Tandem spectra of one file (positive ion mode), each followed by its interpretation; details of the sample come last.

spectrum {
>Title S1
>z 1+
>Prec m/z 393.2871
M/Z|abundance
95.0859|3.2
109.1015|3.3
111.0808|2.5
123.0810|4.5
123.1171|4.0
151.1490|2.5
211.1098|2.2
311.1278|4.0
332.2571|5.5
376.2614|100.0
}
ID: Best ion formula, uncertain: C21H37N4O3+. Confidence 0.53. Elutes at 3.8 min.
Peak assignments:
123.0810: C8H11O+
123.1171: C9H15+
376.2614: C21H34N3O3+ loss of NH3

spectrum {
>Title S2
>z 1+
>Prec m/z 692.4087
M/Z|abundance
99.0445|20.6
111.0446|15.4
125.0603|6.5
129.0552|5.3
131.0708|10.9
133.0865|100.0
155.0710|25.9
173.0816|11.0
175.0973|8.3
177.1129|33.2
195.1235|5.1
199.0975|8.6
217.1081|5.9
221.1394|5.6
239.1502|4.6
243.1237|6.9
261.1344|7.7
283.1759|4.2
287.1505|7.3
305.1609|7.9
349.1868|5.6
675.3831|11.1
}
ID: Best ion formula, uncertain: C30H62NO16+. Confidence 0.52. Elutes at 2.4 min.
Peak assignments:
99.0445: C5H7O2+
111.0446: C6H7O2+
125.0603: C7H9O2+
129.0552: C6H9O3+
131.0708: C6H11O3+
133.0865: C6H13O3+
155.0710: C8H11O3+
173.0816: C8H13O4+
175.0973: C8H15O4+
177.1129: C8H17O4+
195.1235: C8H19O5+
199.0975: C10H15O4+
217.1081: C10H17O5+
221.1394: C10H21O5+
239.1502: C10H23O6+
243.1237: C12H19O5+
261.1344: C12H21O6+
283.1759: C12H27O7+
287.1505: C14H23O6+
305.1609: C14H25O7+
349.1868: C16H29O8+
675.3831: C30H59O16+ loss of NH3

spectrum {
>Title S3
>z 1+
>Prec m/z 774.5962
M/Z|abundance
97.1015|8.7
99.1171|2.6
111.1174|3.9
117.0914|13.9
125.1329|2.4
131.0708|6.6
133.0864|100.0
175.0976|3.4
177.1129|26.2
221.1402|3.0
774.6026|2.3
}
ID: Likely formula C39H80O13 ([M+NH4]+, ion C39H84NO13+). Confidence 0.97. Elutes at 9.0 min.
Peak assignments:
97.1015: C7H13+
117.0914: C6H13O2+
131.0708: C6H11O3+
133.0864: C6H13O3+
177.1129: C8H17O4+
774.6026: C39H84NO13+ precursor
Ranked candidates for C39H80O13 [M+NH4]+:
48% CCCCCCCCCCCCCCCOCCOCCOCCOCCOCCOCCOCCOCCOCCOCCOCCOCCO
52% other

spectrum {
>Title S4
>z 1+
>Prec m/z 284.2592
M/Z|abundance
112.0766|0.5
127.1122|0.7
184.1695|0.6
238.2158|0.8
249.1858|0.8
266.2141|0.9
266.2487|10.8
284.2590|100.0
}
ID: Ion formula C17H34NO2+; adduct and structure open. Confidence 0.92. Elutes at 4.3 min.
Peak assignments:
112.0766: C6H10NO+
127.1122: C8H15O+
184.1695: C11H22NO+
266.2487: C17H32NO+ loss of H2O
284.2590: C17H34NO2+ precursor

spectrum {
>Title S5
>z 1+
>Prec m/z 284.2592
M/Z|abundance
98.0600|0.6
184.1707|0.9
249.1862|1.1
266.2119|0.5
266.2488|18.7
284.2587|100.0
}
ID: Ion formula C17H34NO2+; adduct and structure open. Confidence 0.92. Elutes at 4.8 min.
Peak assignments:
184.1707: C11H22NO+
266.2488: C17H32NO+ loss of H2O
284.2587: C17H34NO2+ precursor

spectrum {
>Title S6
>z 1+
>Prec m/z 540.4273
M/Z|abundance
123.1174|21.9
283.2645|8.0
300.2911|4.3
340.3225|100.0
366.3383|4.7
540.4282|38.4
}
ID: Ion formula C31H58NO6+; adduct and structure open. Confidence 0.99. Elutes at 11.5 min.
Peak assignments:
123.1174: C9H15+
283.2645: C18H35O2+
300.2911: C18H38NO2+
340.3225: C21H42NO2+
366.3383: C23H44NO2+
540.4282: C31H58NO6+ precursor

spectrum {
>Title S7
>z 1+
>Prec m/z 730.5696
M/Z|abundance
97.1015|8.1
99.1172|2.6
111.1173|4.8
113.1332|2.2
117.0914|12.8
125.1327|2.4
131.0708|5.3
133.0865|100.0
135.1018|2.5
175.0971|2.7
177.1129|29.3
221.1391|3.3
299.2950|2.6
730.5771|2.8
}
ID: Likely formula C37H76O12 ([M+NH4]+, ion C37H80NO12+). Class: Organooxygen compounds. Confidence 0.93. Elutes at 9.2 min.
Peak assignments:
97.1015: C7H13+
111.1173: C8H15+
117.0914: C6H13O2+
131.0708: C6H11O3+
133.0865: C6H13O3+
177.1129: C8H17O4+
730.5771: C37H80NO12+ precursor
Ranked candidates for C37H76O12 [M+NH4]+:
51% CCCCCCCCCCCCCCCOCCOCCOCCOCCOCCOCCOCCOCCOCCOCCOCCO
49% other

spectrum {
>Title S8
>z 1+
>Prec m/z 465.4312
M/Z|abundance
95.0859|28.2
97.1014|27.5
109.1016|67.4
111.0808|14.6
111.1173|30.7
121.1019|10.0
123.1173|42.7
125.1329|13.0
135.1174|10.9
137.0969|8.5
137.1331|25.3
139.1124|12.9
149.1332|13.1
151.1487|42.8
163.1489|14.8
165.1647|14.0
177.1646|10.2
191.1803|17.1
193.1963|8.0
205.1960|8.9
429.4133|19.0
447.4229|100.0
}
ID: Ion formula C30H57O3+; adduct and structure open. Confidence 0.97. Elutes at 11.1 min.
Peak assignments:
95.0859: C7H11+
97.1014: C7H13+
109.1016: C8H13+
111.0808: C7H11O+
111.1173: C8H15+
121.1019: C9H13+
123.1173: C9H15+
125.1329: C9H17+
135.1174: C10H15+
137.0969: C9H13O+
137.1331: C10H17+
139.1124: C9H15O+
149.1332: C11H17+
151.1487: C11H19+
163.1489: C12H19+
165.1647: C12H21+
177.1646: C13H21+
191.1803: C14H23+
193.1963: C14H25+
205.1960: C15H25+
447.4229: C30H55O2+ loss of H2O

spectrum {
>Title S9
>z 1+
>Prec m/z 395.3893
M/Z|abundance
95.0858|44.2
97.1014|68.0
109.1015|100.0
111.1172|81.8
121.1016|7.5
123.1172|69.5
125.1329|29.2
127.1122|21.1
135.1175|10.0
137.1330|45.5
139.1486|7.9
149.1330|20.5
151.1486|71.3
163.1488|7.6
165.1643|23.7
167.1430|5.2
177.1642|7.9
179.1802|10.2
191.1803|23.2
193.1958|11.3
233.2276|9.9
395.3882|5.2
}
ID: Likely formula C26H50O2 ([M+H]+, ion C26H51O2+). Confidence 0.80. Elutes at 11.2 min.
Peak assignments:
95.0858: C7H11+
97.1014: C7H13+
109.1015: C8H13+
111.1172: C8H15+
121.1016: C9H13+
123.1172: C9H15+
125.1329: C9H17+
127.1122: C8H15O+
135.1175: C10H15+
137.1330: C10H17+
139.1486: C10H19+
149.1330: C11H17+
151.1486: C11H19+
163.1488: C12H19+
165.1643: C12H21+
167.1430: C11H19O+
177.1642: C13H21+
179.1802: C13H23+
191.1803: C14H23+
193.1958: C14H25+
395.3882: C26H51O2+ precursor

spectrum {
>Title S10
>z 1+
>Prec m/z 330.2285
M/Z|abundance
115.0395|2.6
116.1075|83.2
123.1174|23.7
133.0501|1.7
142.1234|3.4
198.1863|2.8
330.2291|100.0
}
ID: Likely formula C17H31NO5 ([M+H]+, ion C17H32NO5+). Class: Fatty Acyls. Confidence 0.96. Elutes at 4.2 min.
Peak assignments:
116.1075: C6H14NO+
123.1174: C9H15+
142.1234: C8H16NO+
330.2291: C17H32NO5+ precursor
Ranked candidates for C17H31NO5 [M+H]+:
9% COCCN1C(C)(C)CC(OC(=O)CCCC(=O)O)CC1(C)C (in silico)
6% COCCN1C(C)(C)CC(OC(=O)CCC(=O)OC)CC1(C)C (in silico)
85% other

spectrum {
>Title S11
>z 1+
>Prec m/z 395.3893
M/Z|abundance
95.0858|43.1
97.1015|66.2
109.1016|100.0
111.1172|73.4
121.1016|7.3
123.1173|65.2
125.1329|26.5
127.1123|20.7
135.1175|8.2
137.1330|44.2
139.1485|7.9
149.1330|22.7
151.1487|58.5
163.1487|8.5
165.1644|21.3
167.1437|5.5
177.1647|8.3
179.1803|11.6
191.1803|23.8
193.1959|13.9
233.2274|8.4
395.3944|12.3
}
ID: Likely formula C26H50O2 ([M+H]+, ion C26H51O2+). Confidence 0.80. Elutes at 10.3 min.
Peak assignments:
95.0858: C7H11+
97.1015: C7H13+
109.1016: C8H13+
111.1172: C8H15+
121.1016: C9H13+
123.1173: C9H15+
125.1329: C9H17+
127.1123: C8H15O+
135.1175: C10H15+
137.1330: C10H17+
139.1485: C10H19+
149.1330: C11H17+
151.1487: C11H19+
163.1487: C12H19+
165.1644: C12H21+
167.1437: C11H19O+
177.1647: C13H21+
179.1803: C13H23+
191.1803: C14H23+
193.1959: C14H25+
395.3944: C26H51O2+ precursor

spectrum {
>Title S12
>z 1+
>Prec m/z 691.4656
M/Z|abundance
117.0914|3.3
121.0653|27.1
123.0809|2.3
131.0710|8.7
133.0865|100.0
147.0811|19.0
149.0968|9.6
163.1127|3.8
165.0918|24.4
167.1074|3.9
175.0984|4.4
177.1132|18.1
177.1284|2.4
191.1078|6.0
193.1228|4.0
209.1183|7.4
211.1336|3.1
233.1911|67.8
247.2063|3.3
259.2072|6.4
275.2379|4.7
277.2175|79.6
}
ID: Ion formula C36H67O12+; adduct and structure open. Confidence 0.92. Elutes at 5.7 min.
Peak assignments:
121.0653: C8H9O+
131.0710: C6H11O3+
133.0865: C6H13O3+
147.0811: C10H11O+
149.0968: C10H13O+
165.0918: C10H13O2+
177.1132: C8H17O4+
191.1078: C12H15O2+
193.1228: C12H17O2+
209.1183: C12H17O3+
233.1911: C16H25O+
259.2072: C18H27O+
275.2379: C19H31O+
277.2175: C18H29O2+

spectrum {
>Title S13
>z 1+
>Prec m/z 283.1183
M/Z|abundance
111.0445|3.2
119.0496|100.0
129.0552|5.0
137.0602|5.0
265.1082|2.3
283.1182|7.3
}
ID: Likely formula C14H18O6 ([M+H]+, ion C14H19O6+). Confidence 0.98. Elutes at 3.7 min.
Peak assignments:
119.0496: C8H7O+
129.0552: C6H9O3+
137.0602: C8H9O2+
283.1182: C14H19O6+ precursor

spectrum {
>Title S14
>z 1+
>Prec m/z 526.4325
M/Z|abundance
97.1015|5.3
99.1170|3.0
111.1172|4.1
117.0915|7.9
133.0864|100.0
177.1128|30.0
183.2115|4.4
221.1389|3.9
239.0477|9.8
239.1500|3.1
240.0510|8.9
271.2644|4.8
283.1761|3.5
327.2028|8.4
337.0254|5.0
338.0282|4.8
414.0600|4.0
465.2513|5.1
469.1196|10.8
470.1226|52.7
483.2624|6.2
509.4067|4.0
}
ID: Likely formula C27H56O8 ([M+NH4]+, ion C27H60NO8+). Confidence 0.97. Elutes at 8.1 min.
Peak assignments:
97.1015: C7H13+
111.1172: C8H15+
117.0915: C6H13O2+
183.2115: C13H27+
271.2644: C17H35O2+
327.2028: C14H31O8+
Ranked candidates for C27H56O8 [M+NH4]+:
23% CCCCCCCCCCCCCOCCOCCOCCOCCOCCOCCOCCO
10% CC(C)CCCCCCCCCCOCCOCCOCCOCCOCCOCCOCCO
67% other

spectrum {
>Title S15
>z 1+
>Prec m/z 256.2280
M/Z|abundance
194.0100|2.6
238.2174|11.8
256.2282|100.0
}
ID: Ion formula C15H30NO2+; adduct and structure open. Confidence 0.94. Elutes at 3.3 min.
Peak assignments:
238.2174: C15H28NO+ loss of H2O
256.2282: C15H30NO2+ precursor

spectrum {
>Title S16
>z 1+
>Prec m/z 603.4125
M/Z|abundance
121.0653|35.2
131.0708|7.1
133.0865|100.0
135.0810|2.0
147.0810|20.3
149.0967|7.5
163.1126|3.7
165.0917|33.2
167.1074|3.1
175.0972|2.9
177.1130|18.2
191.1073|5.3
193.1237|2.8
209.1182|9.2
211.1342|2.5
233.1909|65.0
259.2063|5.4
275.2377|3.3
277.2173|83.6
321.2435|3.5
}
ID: Level 3: related to the [M+H]+ ion of Nonoxynol-9, CCCCCCCCCc1ccc(OCCOCCOCCOCCOCCOCCOCCOCCOCCO)cc1, with -CH2 (-14.0157 Da). Formula C32H58O10, [M+H]+. Suggests one CH2 fewer (demethylated form or lower homolog). The scaffold is a hypothesis. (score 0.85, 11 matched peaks). Elutes at 5.9 min.
Peak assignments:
121.0653: C8H9O+
133.0865: C6H13O3+
147.0810: C10H11O+
165.0917: C10H13O2+
177.1130: C8H17O4+
209.1182: C12H17O3+
211.1342: C12H19O3+
233.1909: C16H25O+
277.2173: C18H29O2+
321.2435: C20H33O3+

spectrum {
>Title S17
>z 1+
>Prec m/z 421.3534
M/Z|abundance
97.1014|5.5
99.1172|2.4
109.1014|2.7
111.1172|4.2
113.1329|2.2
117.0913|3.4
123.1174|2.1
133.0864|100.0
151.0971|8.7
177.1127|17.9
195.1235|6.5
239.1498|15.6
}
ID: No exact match. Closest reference: Laureth-5, CCCCCCCCCCCCOCCOCCOCCOCCOCCO ([M+H]+ 407.3367), shifted by +14.0157 (+CH2). Formula C23H48O6, [M+H]+. The scaffold is a hypothesis. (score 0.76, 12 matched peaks). Elutes at 8.4 min.
Peak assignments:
97.1014: C7H13+
99.1172: C7H15+
111.1172: C8H15+
113.1329: C8H17+
117.0913: C6H13O2+
151.0971: C6H15O4+
195.1235: C8H19O5+
239.1498: C10H23O6+

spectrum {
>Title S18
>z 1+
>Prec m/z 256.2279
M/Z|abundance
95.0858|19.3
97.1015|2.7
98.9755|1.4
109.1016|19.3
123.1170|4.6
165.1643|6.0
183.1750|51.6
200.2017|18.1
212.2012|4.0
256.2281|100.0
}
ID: Ion formula C15H30NO2+; adduct and structure open. Confidence 1.00. Elutes at 6.2 min.
Peak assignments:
95.0858: C7H11+
97.1015: C7H13+
109.1016: C8H13+
123.1170: C9H15+
165.1643: C12H21+ loss of C3H9NO2
183.1750: C12H23O+ loss of C3H7NO
200.2017: C12H26NO+ loss of C3H4O
212.2012: C13H26NO+ loss of C2H4O
256.2281: C15H30NO2+ precursor
Ranked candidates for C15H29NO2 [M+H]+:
39% N-(3-oxopropyl)dodecanamide, CCCCCCCCCCCC(=O)NCCC=O
61% other

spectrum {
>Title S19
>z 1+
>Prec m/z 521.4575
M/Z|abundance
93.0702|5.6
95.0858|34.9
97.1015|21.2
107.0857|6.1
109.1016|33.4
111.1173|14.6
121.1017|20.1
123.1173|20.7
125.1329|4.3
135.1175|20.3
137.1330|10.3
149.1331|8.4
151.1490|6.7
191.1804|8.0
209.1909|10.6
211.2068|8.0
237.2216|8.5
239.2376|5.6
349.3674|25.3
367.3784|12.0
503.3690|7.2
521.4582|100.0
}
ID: Likely formula C33H62O5 ([M+H-H2O]+, ion C33H61O4+). Class: Glycerolipids. Confidence 0.93. Elutes at 12.8 min.
Peak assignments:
93.0702: C7H9+
95.0858: C7H11+
97.1015: C7H13+
107.0857: C8H11+
109.1016: C8H13+
111.1173: C8H15+
121.1017: C9H13+
123.1173: C9H15+
125.1329: C9H17+
135.1175: C10H15+
137.1330: C10H17+
149.1331: C11H17+
151.1490: C11H19+
191.1804: C14H23+
209.1909: C14H25O+
211.2068: C14H27O+
237.2216: C16H29O+
239.2376: C16H31O+
521.4582: C33H61O4+ precursor

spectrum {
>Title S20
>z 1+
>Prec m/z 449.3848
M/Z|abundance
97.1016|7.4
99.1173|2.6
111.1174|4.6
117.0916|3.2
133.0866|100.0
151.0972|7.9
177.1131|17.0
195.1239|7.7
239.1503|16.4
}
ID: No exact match. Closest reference: Laureth-5, CCCCCCCCCCCCOCCOCCOCCOCCOCCO ([M+H]+ 407.3367), shifted by +42.0470 (+C3H6). So [M+H]+ of C25H52O6. The link is tentative. Elutes at 10.2 min.
Peak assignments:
97.1016: C7H13+
99.1173: C7H15+
111.1174: C8H15+
117.0916: C6H13O2+
151.0972: C6H15O4+
195.1239: C8H19O5+
239.1503: C10H23O6+

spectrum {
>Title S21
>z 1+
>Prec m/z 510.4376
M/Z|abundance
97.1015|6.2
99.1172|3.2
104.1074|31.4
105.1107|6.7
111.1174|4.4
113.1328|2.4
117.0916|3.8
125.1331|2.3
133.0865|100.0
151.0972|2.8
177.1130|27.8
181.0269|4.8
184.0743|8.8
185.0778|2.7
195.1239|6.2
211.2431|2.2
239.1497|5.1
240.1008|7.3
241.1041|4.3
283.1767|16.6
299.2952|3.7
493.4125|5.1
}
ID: Ion formula C27H60NO7+; adduct and structure open. Confidence 1.00. Elutes at 10.0 min.
Peak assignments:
97.1015: C7H13+
111.1174: C8H15+
195.1239: C8H19O5+
239.1497: C10H23O6+
283.1767: C12H27O7+
493.4125: C27H57O7+ loss of NH3

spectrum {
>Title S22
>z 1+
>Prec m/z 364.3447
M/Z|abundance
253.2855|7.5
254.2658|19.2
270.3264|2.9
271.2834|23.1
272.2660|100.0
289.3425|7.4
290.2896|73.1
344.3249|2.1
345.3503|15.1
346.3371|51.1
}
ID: Not annotated. Elutes at 10.0 min.

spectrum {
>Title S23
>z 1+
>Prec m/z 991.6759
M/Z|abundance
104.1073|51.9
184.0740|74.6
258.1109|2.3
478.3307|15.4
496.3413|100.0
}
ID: Ion formula C48H101N2O14P2+; adduct and structure open. Confidence 0.99. Elutes at 7.7 min.
Peak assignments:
104.1073: C5H14NO+
184.0740: C5H15NO4P+
478.3307: C24H49NO6P+
496.3413: C24H51NO7P+

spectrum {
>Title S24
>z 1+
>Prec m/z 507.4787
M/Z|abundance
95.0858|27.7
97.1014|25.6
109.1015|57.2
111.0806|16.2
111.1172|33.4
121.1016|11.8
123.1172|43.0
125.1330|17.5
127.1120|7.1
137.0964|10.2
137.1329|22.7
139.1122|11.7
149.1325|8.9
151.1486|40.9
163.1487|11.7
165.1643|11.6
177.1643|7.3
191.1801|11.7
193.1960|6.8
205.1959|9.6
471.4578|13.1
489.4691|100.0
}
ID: Ion formula C33H63O3+; adduct and structure open. Confidence 0.98. Elutes at 13.3 min.
Peak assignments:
95.0858: C7H11+
97.1014: C7H13+
109.1015: C8H13+
111.0806: C7H11O+
111.1172: C8H15+
121.1016: C9H13+
123.1172: C9H15+
125.1330: C9H17+
127.1120: C8H15O+
137.0964: C9H13O+
137.1329: C10H17+
139.1122: C9H15O+
149.1325: C11H17+
151.1486: C11H19+
163.1487: C12H19+
165.1643: C12H21+
177.1643: C13H21+
191.1801: C14H23+
193.1960: C14H25+
205.1959: C15H25+
471.4578: C33H59O+ loss of 2 H2O
489.4691: C33H61O2+ loss of H2O

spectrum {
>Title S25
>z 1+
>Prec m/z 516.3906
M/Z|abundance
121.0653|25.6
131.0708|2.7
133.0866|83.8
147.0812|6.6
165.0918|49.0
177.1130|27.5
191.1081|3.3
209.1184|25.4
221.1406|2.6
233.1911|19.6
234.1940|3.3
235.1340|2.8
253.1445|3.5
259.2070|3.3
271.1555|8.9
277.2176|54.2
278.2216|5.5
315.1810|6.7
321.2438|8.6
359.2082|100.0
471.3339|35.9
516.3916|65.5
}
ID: Likely formula C28H50O7 ([M+NH4]+, ion C28H54NO7+). Confidence 0.90. Elutes at 6.2 min.
Peak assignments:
121.0653: C8H9O+
147.0812: C10H11O+
165.0918: C10H13O2+
209.1184: C12H17O3+
233.1911: C16H25O+
271.1555: C14H23O5+
277.2176: C18H29O2+
315.1810: C16H27O6+
359.2082: C18H31O7+
471.3339: C26H47O7+ loss of C2H7N
516.3916: C28H54NO7+ precursor

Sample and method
Sample origin: Homo sapiens
Acquired on: LTQ Orbitrap Velos
Sample: treatment: mock infection; strain: HEK293T-ACE2; material: cells; time: 24 h
Project: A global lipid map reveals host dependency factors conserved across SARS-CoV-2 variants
